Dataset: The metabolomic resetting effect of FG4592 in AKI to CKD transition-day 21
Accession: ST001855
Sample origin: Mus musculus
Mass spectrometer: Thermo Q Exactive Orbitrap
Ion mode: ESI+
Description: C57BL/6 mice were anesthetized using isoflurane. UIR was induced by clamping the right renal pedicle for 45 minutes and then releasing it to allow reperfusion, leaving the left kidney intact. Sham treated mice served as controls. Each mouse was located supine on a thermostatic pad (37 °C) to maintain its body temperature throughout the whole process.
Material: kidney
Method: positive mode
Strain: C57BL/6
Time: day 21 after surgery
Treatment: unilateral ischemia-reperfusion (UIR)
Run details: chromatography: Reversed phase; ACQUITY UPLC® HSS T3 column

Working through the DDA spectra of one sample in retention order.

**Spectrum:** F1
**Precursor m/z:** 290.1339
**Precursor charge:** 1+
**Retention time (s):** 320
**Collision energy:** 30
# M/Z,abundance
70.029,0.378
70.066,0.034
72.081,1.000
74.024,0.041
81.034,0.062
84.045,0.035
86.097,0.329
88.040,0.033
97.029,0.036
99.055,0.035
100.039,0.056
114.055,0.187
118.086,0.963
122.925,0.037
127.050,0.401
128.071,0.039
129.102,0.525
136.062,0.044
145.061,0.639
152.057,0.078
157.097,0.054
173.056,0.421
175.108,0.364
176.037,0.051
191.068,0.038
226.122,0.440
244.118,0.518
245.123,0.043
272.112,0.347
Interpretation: C11H20N3O6+; most likely C11H19N3O6 as [M+H]+. No structure assigned.
Fragment ions: m/z 175.108 C7H15N2O3+; m/z 173.056 C6H9N2O4+; m/z 157.097 C7H13N2O2+; m/z 145.061 C5H9N2O3+; m/z 129.102 C6H13N2O+; m/z 127.050 C5H7N2O2+; m/z 118.086 C5H12NO2+; m/z 114.055 C5H8NO2+; m/z 100.039 C4H6NO2+; m/z 86.097 C5H12N+; m/z 81.034 C5H5O+; m/z 74.024 C2H4NO2+; m/z 72.081 C4H10N+; m/z 70.029 C3H4NO+
Candidates for C11H19N3O6 [M+H]+, with the chance of each: 14% Asp-Gly-Val, CC(C)C(NC(=O)CNC(=O)C(N)CC(=O)O)C(=O)O; 4% CC(C)C(NC(=O)CNC(=O)CC(N)C(=O)O)C(=O)O (in silico); 82% other

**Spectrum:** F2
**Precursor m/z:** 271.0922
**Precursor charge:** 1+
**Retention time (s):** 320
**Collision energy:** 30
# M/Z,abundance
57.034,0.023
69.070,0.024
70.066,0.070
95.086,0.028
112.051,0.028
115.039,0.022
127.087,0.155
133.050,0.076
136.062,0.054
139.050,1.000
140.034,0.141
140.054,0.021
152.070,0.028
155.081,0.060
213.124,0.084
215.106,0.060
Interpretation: Composition C11H15N2O6+; not identified further.
Fragment ions: m/z 155.081 C7H11N2O2+; m/z 140.034 C6H6NO3+; m/z 139.050 C6H7N2O2+; m/z 133.050 C5H9O4+; m/z 127.087 C6H11N2O+; m/z 70.066 C4H8N+
Candidates for C11H14N2O6 [M+H]+, with the chance of each: 15% 1 Beta-ribofuranosylpyridin-4-one 3-carboxamide, NC(=O)c1cn(C2OC(CO)C(O)C2O)ccc1=O; 7% NC(=O)c1cccn(C2OC(CO)C(O)C2O)c1=O; 78% other

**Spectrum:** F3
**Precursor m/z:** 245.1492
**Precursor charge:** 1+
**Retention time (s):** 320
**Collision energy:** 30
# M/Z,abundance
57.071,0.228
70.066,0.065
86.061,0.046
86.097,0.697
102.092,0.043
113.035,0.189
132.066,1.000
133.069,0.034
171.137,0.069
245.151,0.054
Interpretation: C11H21N2O4+; most likely C11H20N2O4 as [M+H]+. No structure assigned. Likely class: Carboxylic acids and derivatives.
Fragment ions: m/z 245.151 C11H21N2O4+ (precursor); m/z 171.137 C10H19O2+ (CH2N2O2 lost); m/z 132.066 C5H10NO3+; m/z 113.035 C4H5N2O2+; m/z 102.092 C5H12NO+; m/z 86.097 C5H12N+; m/z 86.061 C4H8NO+; m/z 70.066 C4H8N+; m/z 57.071 C4H9+
Candidates for C11H20N2O4 [M+H]+, with the chance of each: 14% CC(C)CC(N)C(=O)N1CC(O)CC1C(=O)O; 10% isoleucyl-hydroxyproline, CCC(C)C(N)C(=O)N1CC(O)CC1C(=O)O; 76% other

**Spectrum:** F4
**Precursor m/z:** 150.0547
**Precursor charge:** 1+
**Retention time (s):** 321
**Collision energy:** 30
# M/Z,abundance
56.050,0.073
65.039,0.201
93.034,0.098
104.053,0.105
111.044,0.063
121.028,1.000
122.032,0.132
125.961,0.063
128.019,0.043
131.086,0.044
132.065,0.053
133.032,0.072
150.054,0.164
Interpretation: Composition C8H8NO2+; not identified further.
Fragment ions: m/z 150.054 C8H8NO2+ (precursor); m/z 121.028 C7H5O2+ (CH3N lost); m/z 111.044 C6H7O2+ (C2HN lost); m/z 93.034 C6H5O+ (C2H3NO lost); m/z 65.039 C5H5+ (C3H3NO2 lost)

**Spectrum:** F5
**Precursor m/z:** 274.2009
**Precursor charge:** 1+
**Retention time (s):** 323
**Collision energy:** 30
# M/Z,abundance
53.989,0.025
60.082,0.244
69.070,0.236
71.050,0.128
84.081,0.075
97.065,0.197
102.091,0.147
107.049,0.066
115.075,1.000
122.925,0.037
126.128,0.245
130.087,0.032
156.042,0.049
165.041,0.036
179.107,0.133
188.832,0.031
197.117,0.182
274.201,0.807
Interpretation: Composition C14H28NO4+; not identified further.
Fragment ions: m/z 274.201 C14H28NO4+ (precursor); m/z 197.117 C11H17O3+ (C3H11NO lost); m/z 179.107 C11H15O2+ (C3H13NO2 lost); m/z 126.128 C8H16N+; m/z 115.075 C6H11O2+; m/z 107.049 C7H7O+; m/z 102.091 C5H12NO+; m/z 97.065 C6H9O+; m/z 84.081 C5H10N+; m/z 71.050 C4H7O+; m/z 69.070 C5H9+; m/z 60.082 C3H10N+

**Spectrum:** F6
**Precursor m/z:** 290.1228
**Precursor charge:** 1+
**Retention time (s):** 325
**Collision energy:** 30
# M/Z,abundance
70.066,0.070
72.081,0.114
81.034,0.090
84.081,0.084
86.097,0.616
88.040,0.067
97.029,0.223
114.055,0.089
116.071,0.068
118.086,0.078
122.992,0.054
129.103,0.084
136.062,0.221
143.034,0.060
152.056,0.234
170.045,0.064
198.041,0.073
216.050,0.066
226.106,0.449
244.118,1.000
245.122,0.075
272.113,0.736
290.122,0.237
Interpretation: Composition C12H20NO7+; not identified further. Likely class: Carboxylic acids and derivatives.
Fragment ions: m/z 290.122 C12H20NO7+ (precursor); m/z 272.113 C12H18NO6+ (H2O lost); m/z 244.118 C11H18NO5+ (CH2O2 lost); m/z 216.050 C8H10NO6+ (C4H10O lost); m/z 170.045 C7H8NO4+; m/z 152.056 C4H10NO5+; m/z 143.034 C6H7O4+; m/z 122.992 C2H3O6+; m/z 118.086 C5H12NO2+; m/z 116.071 C5H10NO2+; m/z 114.055 C5H8NO2+; m/z 97.029 C5H5O2+; m/z 88.040 C3H6NO2+; m/z 86.097 C5H12N+; m/z 84.081 C5H10N+; m/z 81.034 C5H5O+; m/z 72.081 C4H10N+; m/z 70.066 C4H8N+

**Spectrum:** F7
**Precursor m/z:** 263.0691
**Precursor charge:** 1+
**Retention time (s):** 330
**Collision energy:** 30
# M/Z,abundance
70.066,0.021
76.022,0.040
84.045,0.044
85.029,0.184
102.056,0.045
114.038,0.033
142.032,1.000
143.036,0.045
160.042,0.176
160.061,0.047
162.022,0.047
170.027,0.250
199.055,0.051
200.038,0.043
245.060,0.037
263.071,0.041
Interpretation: Composition C9H15N2O5S+; not identified further. Likely class: Carboxylic acids and derivatives.
Fragment ions: m/z 263.071 C9H15N2O5S+ (precursor); m/z 200.038 C8H10NO3S+ (CH5NO2 lost); m/z 199.055 C8H11N2O2S+ (CH2O2 + H2O lost); m/z 170.027 C7H8NO2S+ (C2H7NO3 lost); m/z 162.022 C5H8NO3S+; m/z 160.061 C6H10NO4+; m/z 160.042 C6H10NO2S+; m/z 142.032 C6H8NOS+; m/z 102.056 C4H8NO2+; m/z 85.029 C4H5O2+; m/z 84.045 C4H6NO+
Candidates for C9H16N2O6S [M+H-H2O]+, with the chance of each: 16% O=C(O)CCC(O)NC(CS)C(=O)NCC(=O)O (in silico); 84% other

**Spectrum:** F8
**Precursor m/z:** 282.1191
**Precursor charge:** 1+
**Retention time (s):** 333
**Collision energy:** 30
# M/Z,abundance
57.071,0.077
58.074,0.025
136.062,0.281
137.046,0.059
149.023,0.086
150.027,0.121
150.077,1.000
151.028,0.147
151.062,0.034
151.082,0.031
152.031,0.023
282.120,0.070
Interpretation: Composition C11H16N5O4+; not identified further.
Fragment ions: m/z 282.120 C11H16N5O4+ (precursor); m/z 150.077 C6H8N5+; m/z 149.023 C8H5O3+; m/z 137.046 C5H5N4O+; m/z 136.062 C5H6N5+; m/z 57.071 C4H9+

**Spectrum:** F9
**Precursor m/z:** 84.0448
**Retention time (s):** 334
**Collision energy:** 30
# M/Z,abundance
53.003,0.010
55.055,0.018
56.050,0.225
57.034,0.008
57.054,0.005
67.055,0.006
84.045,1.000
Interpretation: Unknown.

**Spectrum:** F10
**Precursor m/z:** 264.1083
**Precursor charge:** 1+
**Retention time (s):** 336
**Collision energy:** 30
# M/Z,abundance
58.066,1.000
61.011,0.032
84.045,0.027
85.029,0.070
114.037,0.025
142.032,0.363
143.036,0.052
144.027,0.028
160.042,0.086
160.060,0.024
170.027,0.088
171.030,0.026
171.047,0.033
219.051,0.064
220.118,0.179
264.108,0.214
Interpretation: Composition C11H14N5O3+; not identified further. Another ion of the same compound would help confirm this.
Fragment ions: m/z 264.108 C11H14N5O3+ (precursor); m/z 219.051 C9H7N4O3+ (C2H7N lost); m/z 85.029 C4H5O2+; m/z 58.066 C3H8N+

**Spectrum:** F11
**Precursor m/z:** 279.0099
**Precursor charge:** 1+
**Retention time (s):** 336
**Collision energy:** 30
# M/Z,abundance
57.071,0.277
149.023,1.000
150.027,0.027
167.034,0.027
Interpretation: Composition C8H11N2O5S2+; not identified further. Another ion of the same compound would help confirm this.
Fragment ions: m/z 149.023 C8H5O3+; m/z 57.071 C4H9+

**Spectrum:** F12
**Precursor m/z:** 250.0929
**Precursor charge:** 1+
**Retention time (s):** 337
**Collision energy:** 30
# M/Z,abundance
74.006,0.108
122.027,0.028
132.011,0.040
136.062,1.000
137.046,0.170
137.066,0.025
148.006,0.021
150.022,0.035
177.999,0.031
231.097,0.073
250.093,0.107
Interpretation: Composition C10H12N5O3+; not identified further. Another ion of the same compound would help confirm this.
Fragment ions: m/z 250.093 C10H12N5O3+ (precursor); m/z 137.046 C5H5N4O+; m/z 136.062 C5H6N5+

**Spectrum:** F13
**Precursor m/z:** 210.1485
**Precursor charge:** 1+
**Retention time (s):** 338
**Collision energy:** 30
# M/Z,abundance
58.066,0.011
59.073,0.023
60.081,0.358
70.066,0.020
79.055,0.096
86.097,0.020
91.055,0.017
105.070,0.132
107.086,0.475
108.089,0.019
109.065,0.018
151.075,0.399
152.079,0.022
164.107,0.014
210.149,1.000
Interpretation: Composition C12H20NO2+; not identified further.
Fragment ions: m/z 210.149 C12H20NO2+ (precursor); m/z 151.075 C9H11O2+ (C3H9N lost); m/z 107.086 C8H11+; m/z 105.070 C8H9+; m/z 86.097 C5H12N+; m/z 79.055 C6H7+; m/z 70.066 C4H8N+; m/z 60.081 C3H10N+

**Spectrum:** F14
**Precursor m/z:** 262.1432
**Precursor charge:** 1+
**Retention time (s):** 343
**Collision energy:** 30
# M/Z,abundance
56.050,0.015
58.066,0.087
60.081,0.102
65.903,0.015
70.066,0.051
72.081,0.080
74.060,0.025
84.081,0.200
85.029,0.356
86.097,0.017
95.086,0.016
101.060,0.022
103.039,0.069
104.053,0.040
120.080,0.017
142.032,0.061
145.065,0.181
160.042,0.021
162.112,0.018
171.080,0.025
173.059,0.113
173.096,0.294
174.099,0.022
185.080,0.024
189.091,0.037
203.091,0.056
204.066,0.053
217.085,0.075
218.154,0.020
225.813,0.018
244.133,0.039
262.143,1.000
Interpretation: Composition C15H20NO3+; not identified further.
Fragment ions: m/z 262.143 C15H20NO3+ (precursor); m/z 218.154 C14H20NO+ (CO2 lost); m/z 204.066 C11H10NO3+ (C4H10 lost); m/z 189.091 C12H13O2+ (C3H7NO lost); m/z 173.096 C12H13O+ (C3H7NO2 lost); m/z 173.059 C11H9O2+ (C4H11NO lost); m/z 171.080 C12H11O+ (C3H9NO2 lost); m/z 162.112 C7H16NO3+; m/z 145.065 C10H9O+; m/z 120.080 C8H10N+; m/z 103.039 C4H7O3+; m/z 101.060 C5H9O2+; m/z 95.086 C7H11+; m/z 86.097 C5H12N+; m/z 85.029 C4H5O2+; m/z 84.081 C5H10N+; m/z 74.060 C3H8NO+; m/z 72.081 C4H10N+; m/z 70.066 C4H8N+; m/z 60.081 C3H10N+; m/z 58.066 C3H8N+; m/z 56.050 C3H6N+

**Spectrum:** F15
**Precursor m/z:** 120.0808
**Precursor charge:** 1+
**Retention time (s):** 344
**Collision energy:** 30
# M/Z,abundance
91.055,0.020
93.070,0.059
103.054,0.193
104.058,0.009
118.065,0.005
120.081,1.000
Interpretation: Composition C8H10N+; not identified further.
Fragment ions: m/z 120.081 C8H10N+ (precursor); m/z 103.054 C8H7+ (NH3 lost); m/z 93.070 C7H9+ (HCN lost); m/z 91.055 C7H7+ (CH3N lost)

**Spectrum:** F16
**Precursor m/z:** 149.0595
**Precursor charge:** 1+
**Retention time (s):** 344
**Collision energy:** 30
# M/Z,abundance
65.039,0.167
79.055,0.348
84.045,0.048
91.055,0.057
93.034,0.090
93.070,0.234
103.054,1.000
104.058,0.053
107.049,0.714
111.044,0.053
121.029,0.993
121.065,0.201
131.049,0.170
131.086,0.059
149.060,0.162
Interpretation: Composition C9H9O2+; not identified further.
Fragment ions: m/z 149.060 C9H9O2+ (precursor); m/z 131.049 C9H7O+ (H2O lost); m/z 121.065 C8H9O+ (CO lost); m/z 121.029 C7H5O2+ (C2H4 lost); m/z 111.044 C6H7O2+ (C3H2 lost); m/z 107.049 C7H7O+ (C2H2O lost); m/z 103.054 C8H7+ (CH2O2 lost); m/z 93.070 C7H9+ (C2O2 lost); m/z 93.034 C6H5O+ (C3H4O lost); m/z 91.055 C7H7+ (C2H2O2 lost); m/z 79.055 C6H7+ (C3H2O2 lost); m/z 65.039 C5H5+ (C4H4O2 lost)

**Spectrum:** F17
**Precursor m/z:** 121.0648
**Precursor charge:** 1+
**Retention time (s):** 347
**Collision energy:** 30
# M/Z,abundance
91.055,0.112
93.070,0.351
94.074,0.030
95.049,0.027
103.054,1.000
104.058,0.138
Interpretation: Composition C8H9O+; not identified further.
Fragment ions: m/z 103.054 C8H7+ (H2O lost); m/z 93.070 C7H9+ (CO lost); m/z 91.055 C7H7+ (CH2O lost)

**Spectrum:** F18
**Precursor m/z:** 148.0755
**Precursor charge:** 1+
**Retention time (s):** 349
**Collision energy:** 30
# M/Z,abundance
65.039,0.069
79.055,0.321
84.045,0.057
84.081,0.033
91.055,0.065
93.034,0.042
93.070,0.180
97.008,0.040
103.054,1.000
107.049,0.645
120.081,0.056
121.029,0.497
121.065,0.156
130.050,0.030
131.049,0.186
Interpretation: Composition C9H10NO+; not identified further.
Fragment ions: m/z 131.049 C9H7O+ (NH3 lost); m/z 121.065 C8H9O+ (HCN lost); m/z 120.081 C8H10N+ (CO lost); m/z 107.049 C7H7O+ (C2H3N lost); m/z 103.054 C8H7+ (CH3NO lost); m/z 93.070 C7H9+ (C2HNO lost); m/z 93.034 C6H5O+ (C3H5N lost); m/z 91.055 C7H7+ (C2H3NO lost); m/z 84.045 C4H6NO+ (C5H4 lost); m/z 79.055 C6H7+ (C3H3NO lost); m/z 65.039 C5H5+ (C4H5NO lost)
Candidates for C9H11NO2 [M+H-H2O]+, with the chance of each: 38% Phenylalanine, NC(Cc1ccccc1)C(=O)O; 7% 3-amino-3-phenylpropionic acid, NC(CC(=O)O)c1ccccc1; 55% other
